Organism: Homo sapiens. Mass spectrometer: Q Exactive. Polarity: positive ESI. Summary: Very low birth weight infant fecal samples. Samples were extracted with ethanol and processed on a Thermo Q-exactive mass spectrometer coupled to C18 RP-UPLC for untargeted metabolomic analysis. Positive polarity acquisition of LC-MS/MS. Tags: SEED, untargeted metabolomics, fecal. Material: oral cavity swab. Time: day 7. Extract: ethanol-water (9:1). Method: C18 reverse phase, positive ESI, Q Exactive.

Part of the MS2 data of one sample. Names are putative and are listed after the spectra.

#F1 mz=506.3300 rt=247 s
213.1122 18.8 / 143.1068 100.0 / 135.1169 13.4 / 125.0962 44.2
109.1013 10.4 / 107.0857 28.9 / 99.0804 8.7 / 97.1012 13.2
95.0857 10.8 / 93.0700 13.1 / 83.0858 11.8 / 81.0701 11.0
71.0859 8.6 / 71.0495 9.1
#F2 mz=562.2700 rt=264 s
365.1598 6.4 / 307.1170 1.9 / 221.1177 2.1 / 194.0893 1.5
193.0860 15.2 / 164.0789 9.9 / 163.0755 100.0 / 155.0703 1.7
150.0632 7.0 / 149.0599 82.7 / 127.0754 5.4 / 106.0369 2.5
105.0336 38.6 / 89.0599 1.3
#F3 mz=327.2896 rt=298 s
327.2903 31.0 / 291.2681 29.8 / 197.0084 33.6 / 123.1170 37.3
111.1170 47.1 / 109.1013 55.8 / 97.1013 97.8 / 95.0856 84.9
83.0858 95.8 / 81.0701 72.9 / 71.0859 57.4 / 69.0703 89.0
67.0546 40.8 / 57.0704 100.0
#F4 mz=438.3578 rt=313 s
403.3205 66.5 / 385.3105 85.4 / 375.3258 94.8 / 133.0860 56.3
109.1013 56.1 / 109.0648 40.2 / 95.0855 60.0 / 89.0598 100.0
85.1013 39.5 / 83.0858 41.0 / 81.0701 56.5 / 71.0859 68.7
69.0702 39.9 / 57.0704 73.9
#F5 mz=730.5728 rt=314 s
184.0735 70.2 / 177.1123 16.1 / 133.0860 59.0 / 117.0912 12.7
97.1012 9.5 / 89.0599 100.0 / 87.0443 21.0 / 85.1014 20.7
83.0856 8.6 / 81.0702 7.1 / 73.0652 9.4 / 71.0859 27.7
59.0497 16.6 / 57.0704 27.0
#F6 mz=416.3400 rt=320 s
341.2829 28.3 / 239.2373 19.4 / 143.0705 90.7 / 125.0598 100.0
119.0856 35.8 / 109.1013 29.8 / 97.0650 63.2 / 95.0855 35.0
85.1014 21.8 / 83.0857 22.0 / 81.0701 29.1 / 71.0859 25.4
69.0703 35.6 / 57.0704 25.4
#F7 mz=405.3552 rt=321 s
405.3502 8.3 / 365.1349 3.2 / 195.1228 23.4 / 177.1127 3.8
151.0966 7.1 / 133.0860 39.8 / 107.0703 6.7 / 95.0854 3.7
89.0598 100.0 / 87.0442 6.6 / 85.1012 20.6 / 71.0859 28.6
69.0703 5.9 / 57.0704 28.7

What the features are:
F1 (506.3300): Ion formula probably C25H48NO9+. Estimated probability 0.73.
Annotated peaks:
71.0495 = C4H7O+
71.0859 = C5H11+
81.0701 = C6H9+
83.0858 = C6H11+
93.0700 = C7H9+
95.0857 = C7H11+
97.1012 = C7H13+
99.0804 = C6H11O+
107.0857 = C8H11+
109.1013 = C8H13+
135.1169 = C10H15+
143.1068 = C8H15O2+
213.1122 = C11H17O4+
F2 (562.2700): Unassigned.
F3 (327.2896): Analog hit: 9,10-Dihydroxystearic acid | CCCCCCCCC(O)C(O)CCCCCCCC(=O)O | [M+H-H2O]+ | delta +28.0313 | +C2H4. 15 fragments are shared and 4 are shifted. That gives C20H39O3+. Most simply C2H4 more (chain two carbons longer, or two methyls), position undetermined. The link is tentative.
Annotated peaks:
57.0704 = C4H9+
67.0546 = C5H7+
69.0703 = C5H9+
71.0859 = C5H11+
81.0701 = C6H9+
83.0858 = C6H11+
95.0856 = C7H11+
97.1013 = C7H13+
109.1013 = C8H13+
111.1170 = C8H15+
123.1170 = C9H15+
291.2681 = C20H35O+ loss of 2 H2O
327.2903 = precursor
F4 (438.3578): Likely formula C26H44O4 ([M+NH4]+, ion C26H48NO4+). Estimated probability 0.97.
Annotated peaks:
57.0704 = C4H9+
69.0702 = C5H9+
71.0859 = C5H11+
81.0701 = C6H9+
83.0858 = C6H11+
85.1013 = C6H13+
95.0855 = C7H11+
109.0648 = C7H9O+
109.1013 = C8H13+
375.3258 = C25H43O2+ loss of CH5NO2
385.3105 = C26H41O2+ loss of 2 H2O + NH3
403.3205 = C26H43O3+ loss of H2O + NH3
F5 (730.5728): Level 4: C41H81NO7P+.
Annotated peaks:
57.0704 = C4H9+
59.0497 = C3H7O+
71.0859 = C5H11+
73.0652 = C4H9O+
81.0702 = C6H9+
83.0856 = C6H11+
85.1014 = C6H13+
87.0443 = C4H7O2+
97.1012 = C7H13+
117.0912 = C6H13O2+
184.0735 = C5H15NO4P+
F6 (416.3400): Likely formula C23H42O5 ([M+NH4]+, ion C23H46NO5+).
Annotated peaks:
57.0704 = C4H9+
69.0703 = C5H9+
71.0859 = C5H11+
81.0701 = C6H9+
83.0857 = C6H11+
85.1014 = C6H13+
95.0855 = C7H11+
97.0650 = C6H9O+
109.1013 = C8H13+
119.0856 = C9H11+
125.0598 = C7H9O2+
143.0705 = C7H11O3+
239.2373 = C16H31O+
F7 (405.3552): Likely formula C23H48O5 ([M+H]+, ion C23H49O5+). Class: Organooxygen compounds. Estimated probability 0.99.
Chance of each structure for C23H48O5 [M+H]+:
2-[2-[2-(2-pentadecoxyethoxy)ethoxy]ethoxy]ethanol, CCCCCCCCCCCCCCCOCCOCCOCCOCCO (0.30)
CC(C)CCCC(C)CCCC(C)CCOCCOCCOCCOCCO (0.04)
not listed (0.66)
Annotated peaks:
57.0704 = C4H9+
69.0703 = C5H9+
71.0859 = C5H11+
85.1012 = C6H13+
87.0442 = C4H7O2+
107.0703 = C4H11O3+
151.0966 = C6H15O4+
195.1228 = C8H19O5+
